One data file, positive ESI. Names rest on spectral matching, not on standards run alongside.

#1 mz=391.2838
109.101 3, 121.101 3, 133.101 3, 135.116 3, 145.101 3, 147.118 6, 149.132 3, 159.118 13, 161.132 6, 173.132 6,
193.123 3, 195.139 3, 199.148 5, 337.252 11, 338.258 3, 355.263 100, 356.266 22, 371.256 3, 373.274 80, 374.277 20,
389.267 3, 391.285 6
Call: Ion formula C24H39O4+; adduct and structure open. Likely class: Steroids and steroid derivatives. RT 5.0 min.
Peak formulas, by exact mass: 147.118: C11H15+; 159.118: C12H15+; 161.132: C12H17+; 173.132: C13H17+; 199.148: C15H19+ (loss of C9H20O4); 337.252: C24H33O+ (loss of 3 H2O); 355.263: C24H35O2+ (loss of 2 H2O); 373.274: C24H37O3+ (loss of H2O); 391.285: precursor

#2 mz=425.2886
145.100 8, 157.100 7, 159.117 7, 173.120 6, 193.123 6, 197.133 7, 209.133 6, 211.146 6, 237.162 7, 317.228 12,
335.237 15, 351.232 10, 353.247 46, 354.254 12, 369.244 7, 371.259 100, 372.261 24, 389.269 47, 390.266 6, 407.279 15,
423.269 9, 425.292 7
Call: Likely formula C24H40O6 ([M+H]+, ion C24H41O6+). RT 4.6 min.
Peak formulas, by exact mass: 145.100: C11H13+; 157.100: C12H13+; 159.117: C12H15+; 193.123: C12H17O2+; 197.133: C15H17+; 209.133: C16H17+; 335.237: C24H31O+ (loss of H10O5); 353.247: C24H33O2+ (loss of H8O4); 354.254: C24H34O2+•; 371.259: C24H35O3+ (loss of 3 H2O); 389.269: C24H37O4+ (loss of 2 H2O); 407.279: C24H39O5+ (loss of H2O); 425.292: precursor

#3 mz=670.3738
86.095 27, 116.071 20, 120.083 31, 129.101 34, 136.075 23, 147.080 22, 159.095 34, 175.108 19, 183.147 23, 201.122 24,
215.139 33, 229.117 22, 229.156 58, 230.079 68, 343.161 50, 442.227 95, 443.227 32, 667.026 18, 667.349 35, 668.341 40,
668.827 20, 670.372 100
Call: Unknown. RT 3.2 min.

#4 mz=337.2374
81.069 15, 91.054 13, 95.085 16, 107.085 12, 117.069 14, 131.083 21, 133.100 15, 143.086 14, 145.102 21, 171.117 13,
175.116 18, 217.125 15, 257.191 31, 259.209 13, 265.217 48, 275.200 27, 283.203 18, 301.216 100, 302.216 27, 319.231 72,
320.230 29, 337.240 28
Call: Ion formula C20H33O4+; adduct and structure open. RT 4.8 min.
Peak formulas, by exact mass: 81.069: C6H9+; 91.054: C7H7+; 95.085: C7H11+; 107.085: C8H11+; 117.069: C9H9+; 143.086: C11H11+ (loss of C9H22O4); 171.117: C13H15+ (loss of C7H18O4); 257.191: C18H25O+ (loss of C2H8O3); 265.217: C17H29O2+ (loss of C3H4O2); 275.200: C18H27O2+ (loss of C2H6O2); 301.216: C20H29O2+ (loss of 2 H2O); 337.240: precursor

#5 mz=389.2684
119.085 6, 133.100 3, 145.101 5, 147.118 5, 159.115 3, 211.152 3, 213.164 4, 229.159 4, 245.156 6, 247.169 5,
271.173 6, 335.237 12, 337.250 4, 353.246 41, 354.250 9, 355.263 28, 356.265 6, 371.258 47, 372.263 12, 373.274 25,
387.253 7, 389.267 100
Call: Ion formula C24H37O4+; adduct and structure open. Likely class: Steroids and steroid derivatives. RT 4.9 min.
Peak formulas, by exact mass: 119.085: C9H11+; 145.101: C11H13+; 213.164: C16H21+ (loss of C8H16O4); 229.159: C16H21O+ (loss of C8H16O3); 247.169: C16H23O2+ (loss of C8H14O2); 335.237: C24H31O+ (loss of 3 H2O); 353.246: C24H33O2+ (loss of 2 H2O); 371.258: C24H35O3+ (loss of H2O); 389.267: precursor

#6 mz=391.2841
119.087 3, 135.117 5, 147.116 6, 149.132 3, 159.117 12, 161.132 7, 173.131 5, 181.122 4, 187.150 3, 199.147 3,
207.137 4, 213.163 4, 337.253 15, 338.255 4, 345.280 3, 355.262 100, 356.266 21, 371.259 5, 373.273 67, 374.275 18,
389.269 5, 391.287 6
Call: Ion formula C24H39O4+; adduct and structure open. Likely class: Steroids and steroid derivatives. RT 5.0 min.
Peak formulas, by exact mass: 135.117: C10H15+; 147.116: C11H15+; 159.117: C12H15+; 161.132: C12H17+; 173.131: C13H17+; 181.122: C11H17O2+; 213.163: C16H21+ (loss of C8H18O4); 337.253: C24H33O+ (loss of 3 H2O); 355.262: C24H35O2+ (loss of 2 H2O); 373.273: C24H37O3+ (loss of H2O); 391.287: precursor

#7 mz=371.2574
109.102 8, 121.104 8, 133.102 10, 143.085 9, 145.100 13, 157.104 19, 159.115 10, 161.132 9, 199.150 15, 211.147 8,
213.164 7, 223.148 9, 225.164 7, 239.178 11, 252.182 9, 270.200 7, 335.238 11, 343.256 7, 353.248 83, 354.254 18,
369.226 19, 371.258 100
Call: Ion formula C24H35O3+; adduct and structure open. RT 4.2 min.
Peak formulas, by exact mass: 109.102: C8H13+; 133.102: C10H13+; 143.085: C11H11+; 161.132: C12H17+; 213.164: C16H21+ (loss of C8H14O3); 223.148: C17H19+ (loss of C7H16O3); 225.164: C17H21+ (loss of C7H14O3); 353.248: C24H33O2+ (loss of H2O); 354.254: C24H34O2+•; 371.258: precursor

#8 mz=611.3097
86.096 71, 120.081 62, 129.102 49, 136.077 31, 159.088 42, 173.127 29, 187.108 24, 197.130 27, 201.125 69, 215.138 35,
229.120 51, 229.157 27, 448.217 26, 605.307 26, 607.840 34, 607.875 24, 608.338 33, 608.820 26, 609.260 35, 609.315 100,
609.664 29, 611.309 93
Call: Unknown. RT 3.4 min.

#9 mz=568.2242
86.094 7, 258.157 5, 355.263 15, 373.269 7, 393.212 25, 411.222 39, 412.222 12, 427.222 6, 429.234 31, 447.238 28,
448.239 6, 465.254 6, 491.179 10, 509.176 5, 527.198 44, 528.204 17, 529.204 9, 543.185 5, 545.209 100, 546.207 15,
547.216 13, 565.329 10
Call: Unknown. RT 4.7 min.

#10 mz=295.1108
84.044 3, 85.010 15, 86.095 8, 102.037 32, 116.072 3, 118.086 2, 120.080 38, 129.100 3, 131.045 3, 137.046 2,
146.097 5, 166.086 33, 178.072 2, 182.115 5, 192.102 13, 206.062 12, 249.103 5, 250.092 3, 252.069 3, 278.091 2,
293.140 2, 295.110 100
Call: Likely formula C14H18N2O3S ([M+H]+, ion C14H19N2O3S+). RT 3.0 min.
Ranked candidates for C14H18N2O3S [M+H]+: CC1NC(C(=O)NC(Cc2ccccc2)C(=O)O)CS1 (20%); other (80%)
Peak formulas, by exact mass: 84.044: C4H6NO+; 85.010: C4H5S+; 102.037: C4H8NS+ (loss of C10H11NO3); 118.086: C5H12NO2+ (loss of C9H7NOS); 120.080: C8H10N+ (loss of C6H9NO3S); 131.045: C4H7N2O3+ (loss of C10H12S); 166.086: C9H12NO2+ (loss of C5H7NOS); 192.102: C11H14NO2+ (loss of C3H5NOS); 252.069: C12H14NO3S+ (loss of C2H5N); 295.110: precursor

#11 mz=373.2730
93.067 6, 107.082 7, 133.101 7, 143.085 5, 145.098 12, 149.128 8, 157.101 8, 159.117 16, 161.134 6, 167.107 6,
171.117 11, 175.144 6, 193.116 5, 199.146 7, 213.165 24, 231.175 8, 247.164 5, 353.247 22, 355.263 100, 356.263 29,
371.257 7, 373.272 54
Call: Ion formula C24H37O3+; adduct and structure open. Likely class: Steroids and steroid derivatives. RT 4.4 min.
Peak formulas, by exact mass: 133.101: C10H13+; 143.085: C11H11+; 157.101: C12H13+; 159.117: C12H15+; 167.107: C10H15O2+; 171.117: C13H15+; 231.175: C16H23O+ (loss of C8H14O2); 355.263: C24H35O2+ (loss of H2O); 373.272: precursor

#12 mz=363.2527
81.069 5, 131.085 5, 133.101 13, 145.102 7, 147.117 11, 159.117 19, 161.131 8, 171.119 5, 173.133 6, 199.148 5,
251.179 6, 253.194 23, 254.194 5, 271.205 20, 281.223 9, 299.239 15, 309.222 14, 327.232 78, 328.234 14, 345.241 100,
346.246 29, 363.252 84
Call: Likely formula C22H34O4 ([M+H]+, ion C22H35O4+). RT 4.4 min.
Ranked candidates: CC1C(=O)OC2CC3C4CCC5CC(O)C(O)CC5(C)C4CCC3(C)C21 as [M+H]+ (7%); Dinorhyocholic acid, CC(C(=O)O)C1CCC2C3C(O)C(O)C4CC(O)CCC4(C)C3CCC12C as [M+H-H2O]+ (7%); other (86%)
Peak formulas, by exact mass: 131.085: C10H11+; 133.101: C10H13+; 147.117: C11H15+; 159.117: C12H15+; 161.131: C12H17+; 199.148: C15H19+ (loss of C7H16O4); 251.179: C19H23+ (loss of C3H12O4); 253.194: C19H25+ (loss of C3H10O4); 271.205: C19H27O+ (loss of C3H8O3); 309.222: C22H29O+ (loss of 3 H2O); 327.232: C22H31O2+ (loss of 2 H2O); 345.241: C22H33O3+ (loss of H2O); 363.252: precursor

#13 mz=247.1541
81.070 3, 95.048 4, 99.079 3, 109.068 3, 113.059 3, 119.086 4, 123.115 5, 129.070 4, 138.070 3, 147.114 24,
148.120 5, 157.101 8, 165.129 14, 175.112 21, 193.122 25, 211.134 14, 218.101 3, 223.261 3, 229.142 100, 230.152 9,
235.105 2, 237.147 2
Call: Likely formula C12H22O5 ([M+H]+, ion C12H23O5+). RT 3.3 min.
Ranked candidates for C12H22O5 [M+H]+: 3-hydroxydodecanedioic acid, O=C(O)CCCCCCCCC(O)CC(=O)O (30%); 6-hydroxydodecanedioic acid, O=C(O)CCCCCC(O)CCCCC(=O)O (5%); 5-hydroxydodecanedioic acid, O=C(O)CCCCCCC(O)CCCC(=O)O (5%); 4-hydroxydodecanedioic acid, O=C(O)CCCCCCCC(O)CCC(=O)O (in silico) (5%); other (55%)
Peak formulas, by exact mass: 157.101: C12H13+ (loss of H10O5); 175.112: C12H15O+ (loss of H8O4); 193.122: C12H17O2+ (loss of 3 H2O); 211.134: C12H19O3+ (loss of 2 H2O); 229.142: C12H21O4+ (loss of H2O)

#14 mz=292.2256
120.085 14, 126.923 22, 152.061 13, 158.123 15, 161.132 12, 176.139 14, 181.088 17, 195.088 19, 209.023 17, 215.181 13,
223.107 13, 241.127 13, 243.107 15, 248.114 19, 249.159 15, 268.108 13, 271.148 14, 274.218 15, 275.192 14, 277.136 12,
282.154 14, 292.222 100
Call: No confident match or formula. RT 4.2 min.

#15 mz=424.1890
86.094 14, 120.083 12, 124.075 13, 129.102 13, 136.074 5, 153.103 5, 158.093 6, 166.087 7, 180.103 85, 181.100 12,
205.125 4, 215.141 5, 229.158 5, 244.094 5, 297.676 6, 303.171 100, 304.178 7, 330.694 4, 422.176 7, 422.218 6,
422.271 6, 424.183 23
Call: Unknown. RT 3.2 min.

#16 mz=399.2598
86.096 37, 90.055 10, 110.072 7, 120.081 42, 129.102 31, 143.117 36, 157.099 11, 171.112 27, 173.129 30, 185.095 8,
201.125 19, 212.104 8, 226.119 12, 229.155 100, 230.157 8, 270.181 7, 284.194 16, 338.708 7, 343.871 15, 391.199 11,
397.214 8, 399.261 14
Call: Likely formula C19H34N4O5 ([M+H]+, ion C19H35N4O5+). RT 3.0 min.
Peak formulas, by exact mass: 86.096: C5H12N+; 90.055: C3H8NO2+; 120.081: C8H10N+; 129.102: C6H13N2O+; 143.117: C7H15N2O+; 171.112: C8H15N2O2+; 173.129: C8H17N2O2+; 185.095: C13H13O+; 226.119: C10H16N3O3+ (loss of C9H19NO2); 229.155: C11H21N2O3+ (loss of C8H14N2O2); 270.181: C13H24N3O3+ (loss of C6H11NO2); 399.261: precursor

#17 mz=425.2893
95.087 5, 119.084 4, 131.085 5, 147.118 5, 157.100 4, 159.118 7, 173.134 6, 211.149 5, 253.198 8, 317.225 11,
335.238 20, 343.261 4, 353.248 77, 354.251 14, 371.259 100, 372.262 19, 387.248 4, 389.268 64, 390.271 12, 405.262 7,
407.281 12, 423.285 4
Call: Likely formula C24H40O6 ([M+H]+, ion C24H41O6+). Likely class: Steroids and steroid derivatives. RT 4.6 min.
Peak formulas, by exact mass: 131.085: C10H11+; 147.118: C11H15+; 211.149: C16H19+; 335.238: C24H31O+ (loss of H10O5); 343.261: C23H35O2+ (loss of CH6O4); 353.248: C24H33O2+ (loss of H8O4); 371.259: C24H35O3+ (loss of 3 H2O); 389.268: C24H37O4+ (loss of 2 H2O)

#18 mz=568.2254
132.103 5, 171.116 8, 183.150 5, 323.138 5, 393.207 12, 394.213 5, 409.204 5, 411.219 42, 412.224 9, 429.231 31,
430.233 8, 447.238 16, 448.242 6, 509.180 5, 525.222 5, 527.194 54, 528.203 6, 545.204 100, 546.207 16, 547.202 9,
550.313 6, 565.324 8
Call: Unknown. RT 4.7 min.

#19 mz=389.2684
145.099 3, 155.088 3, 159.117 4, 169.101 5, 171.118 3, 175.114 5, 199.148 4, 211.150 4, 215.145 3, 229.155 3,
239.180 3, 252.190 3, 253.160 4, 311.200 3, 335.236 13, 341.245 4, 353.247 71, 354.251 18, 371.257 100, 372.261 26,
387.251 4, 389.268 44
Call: Ion formula C24H37O4+; adduct and structure open. Likely class: Steroids and steroid derivatives. RT 4.2 min.
Ranked candidates: 3beta-Hydroxy-11-oxo-5beta-chol-8-en-24-oic Acid, CC(CCC(=O)O)C1CCC2C3=C(C(=O)CC21C)C1(C)CCC(O)CC1CC3 as [M+H]+ (4%); 3,12-Diketocholanic acid, CC(CCC(=O)O)C1CCC2C3CCC4CC(=O)CCC4(C)C3CC(=O)C12C as [M+H]+ (4%); 3beta,7alpha,12alpha-Trihydroxychol-5-en-24-oic Acid, CC(CCC(=O)O)C1CCC2C3C(O)C=C4CC(O)CCC4(C)C3CC(O)C12C as [M+H-H2O]+ (3%); other (89%)
Peak formulas, by exact mass: 169.101: C13H13+; 335.236: C24H31O+ (loss of 3 H2O); 353.247: C24H33O2+ (loss of 2 H2O); 371.257: C24H35O3+ (loss of H2O); 389.268: precursor

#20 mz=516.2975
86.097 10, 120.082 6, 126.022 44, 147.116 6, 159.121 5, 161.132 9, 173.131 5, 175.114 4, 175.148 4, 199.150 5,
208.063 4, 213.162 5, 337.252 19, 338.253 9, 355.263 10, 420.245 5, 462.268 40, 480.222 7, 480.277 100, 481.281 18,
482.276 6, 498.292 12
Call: Level 3: C26H45NO7S | [M+H]+ | taurohyocholic acid or isomer | CC(CCC(=O)NCCS(=O)(=O)O)C1CCC2C3C(O)C(O)C4CC(O)CCC4(C)C3CCC12C The spectrum does not separate it from Taurocholic acid (CC(CCC(=O)NCCS(=O)(=O)O)C1CCC2C3C(O)CC4CC(O)CCC4(C)C3CC(O)C12C). Class: Lipids and lipid-like molecules / Steroids and steroid derivatives. RT 3.9 min.
Peak formulas, by exact mass: 126.022: C2H8NO3S+; 147.116: C11H15+; 159.121: C9H19S+; 161.132: C12H17+; 175.148: C13H19+; 208.063: C7H14NO4S+; 337.252: C24H33O+ (loss of C2H13NO6S); 355.263: C24H35O2+ (loss of C2H11NO5S); 462.268: C26H40NO4S+ (loss of 3 H2O); 480.277: C26H42NO5S+ (loss of 2 H2O)

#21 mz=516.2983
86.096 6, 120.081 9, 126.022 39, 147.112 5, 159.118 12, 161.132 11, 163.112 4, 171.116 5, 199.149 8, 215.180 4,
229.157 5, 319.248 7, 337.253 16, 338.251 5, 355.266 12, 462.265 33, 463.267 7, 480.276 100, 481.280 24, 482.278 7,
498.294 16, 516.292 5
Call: Tentative: taurohyocholic acid (C26H45NO7S, [M+H]+), C1CC2C(C(O)C(O)C3CC(O)CCC32C)C2CCC(C(C)CCC(=O)NCCS(=O)(=O)O)C12C, or a close isomer. Ambiguous: Taurocholic acid (CC(CCC(=O)NCCS(=O)(=O)O)C1CCC2C3C(O)CC4CC(O)CCC4(C)C3CC(O)C12C) fits too. RT 4.0 min.
Peak formulas, by exact mass: 126.022: C2H8NO3S+; 337.253: C24H33O+ (loss of C2H13NO6S); 338.251: C20H36NOS+ (loss of C6H10O6); 355.266: C21H39O2S+ (loss of C5H7NO5); 480.276: C26H42NO5S+ (loss of 2 H2O)

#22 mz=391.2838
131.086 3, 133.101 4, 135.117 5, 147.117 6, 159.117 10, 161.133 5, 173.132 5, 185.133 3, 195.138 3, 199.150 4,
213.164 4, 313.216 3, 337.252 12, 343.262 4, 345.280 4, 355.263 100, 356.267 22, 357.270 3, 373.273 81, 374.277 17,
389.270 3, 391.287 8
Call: Ion formula C24H39O4+; adduct and structure open. Likely class: Steroids and steroid derivatives. RT 5.0 min.
Peak formulas, by exact mass: 135.117: C10H15+; 147.117: C11H15+; 159.117: C12H15+; 161.133: C12H17+; 173.132: C13H17+; 337.252: C24H33O+ (loss of 3 H2O); 355.263: C24H35O2+ (loss of 2 H2O); 373.273: C24H37O3+ (loss of H2O); 391.287: precursor

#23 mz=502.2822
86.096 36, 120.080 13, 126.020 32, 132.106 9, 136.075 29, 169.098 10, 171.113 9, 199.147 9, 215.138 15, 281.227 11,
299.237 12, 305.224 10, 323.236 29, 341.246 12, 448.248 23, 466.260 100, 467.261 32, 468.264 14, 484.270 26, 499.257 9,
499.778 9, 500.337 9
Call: Likely formula C25H43NO7S ([M+H]+, ion C25H44NO7S+). Likely class: Steroids and steroid derivatives. RT 3.4 min.
Ranked candidates for C25H43NO7S [M+H]+: CC(CC(=O)NCCS(=O)(=O)O)C1CCC2C3C(O)C(O)C4CC(O)CCC4(C)C3CCC12C (in silico) (14%); CC(CC(=O)NCCS(=O)(=O)O)C1CCC2C3C(O)CC4CC(O)CCC4(C)C3CC(O)C12C (6%); other (80%)
Peak formulas, by exact mass: 86.096: C5H12N+; 120.080: C8H10N+; 136.075: C8H10NO+; 299.237: C21H31O+; 323.236: C23H31O+ (loss of C2H13NO6S); 466.260: C25H40NO5S+ (loss of 2 H2O)

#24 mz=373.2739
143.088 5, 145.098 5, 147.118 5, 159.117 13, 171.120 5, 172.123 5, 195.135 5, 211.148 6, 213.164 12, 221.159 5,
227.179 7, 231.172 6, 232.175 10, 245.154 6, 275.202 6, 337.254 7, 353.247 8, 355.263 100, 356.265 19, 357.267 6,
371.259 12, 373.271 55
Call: Ion formula C24H37O3+; adduct and structure open. Likely class: Steroids and steroid derivatives. RT 4.4 min.
Peak formulas, by exact mass: 159.117: C12H15+; 211.148: C16H19+ (loss of C8H18O3); 213.164: C16H21+ (loss of C8H16O3); 227.179: C17H23+ (loss of C7H14O3); 245.154: C16H21O2+ (loss of C8H16O); 355.263: C24H35O2+ (loss of H2O); 373.271: precursor

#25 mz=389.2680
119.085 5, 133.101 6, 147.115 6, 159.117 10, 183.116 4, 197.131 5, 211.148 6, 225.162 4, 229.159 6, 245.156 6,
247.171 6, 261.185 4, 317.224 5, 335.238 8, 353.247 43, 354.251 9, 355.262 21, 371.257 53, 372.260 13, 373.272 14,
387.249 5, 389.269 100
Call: Ion formula C24H37O4+; adduct and structure open. Likely class: Steroids and steroid derivatives. RT 4.9 min.
Peak formulas, by exact mass: 119.085: C9H11+; 133.101: C10H13+; 159.117: C12H15+; 183.116: C14H15+; 211.148: C16H19+ (loss of C8H18O4); 261.185: C17H25O2+ (loss of C7H12O2); 335.238: C24H31O+ (loss of 3 H2O); 353.247: C24H33O2+ (loss of 2 H2O); 371.257: C24H35O3+ (loss of H2O); 389.269: precursor

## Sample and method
Source: Mus musculus
Instrument: maXis
Material: feces
Health: HCC
Time: 11 months
Treatment: high-fat diet
Antibiotics: none
Extract: ethanol-water (9:1)
Strain: C57Bl/6
Method: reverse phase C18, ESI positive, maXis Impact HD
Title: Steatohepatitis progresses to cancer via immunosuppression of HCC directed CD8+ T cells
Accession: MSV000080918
